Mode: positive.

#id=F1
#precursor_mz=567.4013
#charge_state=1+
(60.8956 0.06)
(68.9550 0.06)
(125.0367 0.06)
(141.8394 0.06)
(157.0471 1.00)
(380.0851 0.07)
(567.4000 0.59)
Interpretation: No annotation. RT = 7.3 min

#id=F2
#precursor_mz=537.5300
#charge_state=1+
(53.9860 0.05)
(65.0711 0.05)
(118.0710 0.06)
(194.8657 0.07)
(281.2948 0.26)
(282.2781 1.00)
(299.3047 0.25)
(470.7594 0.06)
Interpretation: Unassigned. RT = 7.5 min

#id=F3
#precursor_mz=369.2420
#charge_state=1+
(81.0698 0.13) <C6H9+>
(93.0697 0.23) <C7H9+>
(95.0855 0.25) <C7H11+>
(97.1013 0.06) <C7H13+>
(107.0854 0.09) <C8H11+>
(109.1015 0.11) <C8H13+>
(119.0855 1.00) <C9H11+>
(121.1011 0.37) <C9H13+>
(123.1166 0.09) <C9H15+>
(133.1011 0.23) <C10H13+>
(135.1164 0.29) <C10H15+>
(145.8397 0.05)
(147.1170 0.08) <C11H15+>
(149.1331 0.08) <C11H17+>
(159.1165 0.07) <C12H15+>
(161.1323 0.09) <C12H17+>
(171.1171 0.13) <C13H15+>
(173.1322 0.27) <C13H17+>
(175.1481 0.09) <C13H19+>
(187.1481 0.26) <C14H19+>
(217.1226 0.07) <C14H17O2+>
(227.1783 0.08)
(243.1841 0.06)
(255.7357 0.06)
(305.2273 0.08) <C23H29+ (CH2O2 + H2O lost)>
(326.9252 0.06)
(351.2335 0.29)
(369.2419 0.77) <C24H33O3+ precursor>
Interpretation: Ion formula C24H33O3+; adduct and structure open. RT = 7.1 min

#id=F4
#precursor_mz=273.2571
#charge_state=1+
(51.9145 0.05)
(69.0703 0.21) <C5H9+>
(69.0741 0.05)
(71.0859 0.05) <C5H11+>
(81.0699 0.39) <C6H9+>
(95.0854 0.35) <C7H11+>
(97.1011 0.06) <C7H13+>
(107.0854 0.30) <C8H11+>
(109.1009 0.36) <C8H13+>
(111.0439 0.05)
(119.0854 0.09) <C9H11+>
(121.0291 0.06)
(121.1010 0.12) <C9H13+>
(123.1165 0.13) <C9H15+>
(133.1011 0.11) <C10H13+>
(135.1166 0.27) <C10H15+>
(137.1321 0.07) <C10H17+>
(147.1167 0.08) <C11H15+>
(149.1325 0.43) <C11H17+>
(161.1323 0.21) <C12H17+>
(163.1479 0.23) <C12H19+>
(175.1479 0.11) <C13H19+ (C7H14 lost)>
(177.1633 0.32) <C13H21+ (C7H12 lost)>
(189.1632 0.10) <C14H21+ (C6H12 lost)>
(203.1809 0.10)
(217.1971 0.17)
(273.2571 1.00) <C20H33+ precursor>
Interpretation: Ion formula C20H33+; adduct and structure open. RT = 8.1 min

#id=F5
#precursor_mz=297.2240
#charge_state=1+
(55.0546 0.11) <C4H7+>
(57.0702 0.10) <C4H9+>
(67.0546 0.39) <C5H7+>
(69.0703 0.35) <C5H9+>
(71.0858 0.10) <C5H11+>
(79.0544 0.10) <C6H7+>
(81.0700 0.76) <C6H9+>
(83.0857 0.34) <C6H11+>
(87.0263 0.73) <C4H7S+>
(91.0543 0.23) <C7H7+>
(93.0696 0.21) <C7H9+>
(95.0855 0.50) <C7H11+>
(97.1013 0.36) <C7H13+>
(105.0698 0.11) <C8H9+>
(107.0855 0.28) <C8H11+>
(109.1011 0.41) <C8H13+>
(119.0855 0.23) <C9H11+>
(121.1010 0.24) <C9H13+>
(125.0960 0.27) <C8H13O+>
(133.1012 0.25) <C10H13+>
(135.1167 0.29) <C10H15+>
(153.0731 0.54) <C9H13S+>
(167.0887 0.74) <C10H15S+>
(185.1357 0.33) <C11H21S+>
(189.1111 0.10)
(232.9272 0.11)
(279.2137 0.34) <C18H31S+ (H2O lost)>
(297.2237 1.00) <C18H33OS+ precursor>
Interpretation: Formula only (level 4): C18H32OS, [M+H]+. RT = 7.0 min

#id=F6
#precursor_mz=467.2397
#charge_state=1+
(59.0840 0.03)
(76.0955 0.03)
(81.0701 0.06) <C6H9+>
(95.0854 0.08) <C7H11+>
(107.0858 0.04) <C8H11+>
(109.1012 0.07) <C8H13+>
(121.1012 0.13) <C9H13+>
(133.1007 0.13) <C10H13+>
(135.1169 0.03) <C10H15+>
(147.1164 0.04) <C11H15+>
(149.1329 0.06) <C11H17+>
(177.1640 0.22) <C13H21+>
(189.1634 0.05) <C14H21+>
(203.1802 0.06) <C15H23+>
(215.0794 0.03)
(352.8382 0.03)
(369.8022 0.03)
(467.2398 1.00) <C26H36NaO6+ precursor>
Interpretation: Ion formula C26H36NaO6+; adduct and structure open. Another ion of the same compound would help confirm this. RT = 7.0 min

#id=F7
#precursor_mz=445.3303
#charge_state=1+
(55.0548 0.05) <C4H7+>
(60.0810 0.11)
(79.0539 0.06) <C6H7+>
(81.0698 0.09) <C6H9+>
(85.0284 1.00) <C4H5O2+>
(95.0854 0.08) <C7H11+>
(106.8931 0.06)
(109.1014 0.12) <C8H13+>
(121.1011 0.09) <C9H13+>
(149.0962 0.32) <C10H13O+>
(157.1194 0.06)
(165.0913 0.10) <C10H13O2+>
(170.8799 0.06)
(175.1487 0.06) <C13H19+>
(195.0419 0.07)
(247.0687 0.07)
(253.1949 0.09) <C19H25+>
(342.1606 0.06)
(411.7750 0.07)
Interpretation: Ion formula C28H45O4+; adduct and structure open. RT = 6.7 min.
Candidates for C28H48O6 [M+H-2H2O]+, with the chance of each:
- ecraprost, CCCCCC(O)C=CC1C(CCCCCCC(=O)OCCCC)=C(OC(=O)CCC)CC1O: 10%
- something else: 90%

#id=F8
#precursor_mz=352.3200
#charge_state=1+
(62.0605 0.18) <C2H8NO+>
(69.0700 0.02) <C5H9+>
(83.0856 0.03) <C6H11+>
(88.9166 0.02)
(95.0854 0.03) <C7H11+>
(128.1069 0.02) <C7H14NO+>
(138.0912 0.07) <C8H12NO+>
(306.3156 0.04) <C21H40N+ (CH2O2 lost)>
(324.3243 0.04)
(334.3105 0.38) <C22H40NO+ (H2O lost)>
(352.3208 1.00) <C22H42NO2+ precursor>
Interpretation: [M+H]+ of NAE 20:2, C22H41NO2 (rule-based lipid annotation). Double-bond position and branching are not determined. RT = 7.7 min

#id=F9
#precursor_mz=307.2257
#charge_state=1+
(67.0545 0.16) <C5H7+>
(69.0700 0.07) <C5H9+>
(79.0544 0.06) <C6H7+>
(81.0700 0.17) <C6H9+>
(93.0697 0.09) <C7H9+>
(95.0490 0.08) <C6H7O+>
(95.0854 0.26) <C7H11+>
(99.0802 0.04)
(107.0855 0.15) <C8H11+>
(108.0760 0.04)
(109.1012 0.06) <C8H13+>
(117.9256 0.04)
(119.0849 0.05) <C9H11+>
(121.1006 0.07) <C9H13+>
(135.1167 0.05) <C10H15+>
(151.1125 0.04) <C10H15O+>
(264.2684 0.08)
(275.1993 0.06) <C18H27O2+ (CH4O lost)>
(307.2253 1.00) <C19H31O3+ precursor>
Interpretation: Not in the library, but it fragments like FA 18:3 methyl ester offset by +13.9793 = +O -H2. 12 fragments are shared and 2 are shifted. Formula C19H30O3, [M+H]+. The link is tentative. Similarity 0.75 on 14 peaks. RT = 6.9 min

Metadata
Species: Mus musculus
Mass spectrometer: Q Exactive
This injection: strain: C57BL/6N; extract: methanol-water (1:1); treatment: MV; latitude and longitude as deposited: 42.06 N, 87.67 W; sleep: ad libitum; material: stool; method: C18 reverse phase, positive mode, Q Exactive; time: pre sleep deprivation
Project: ONR Primary - Stool
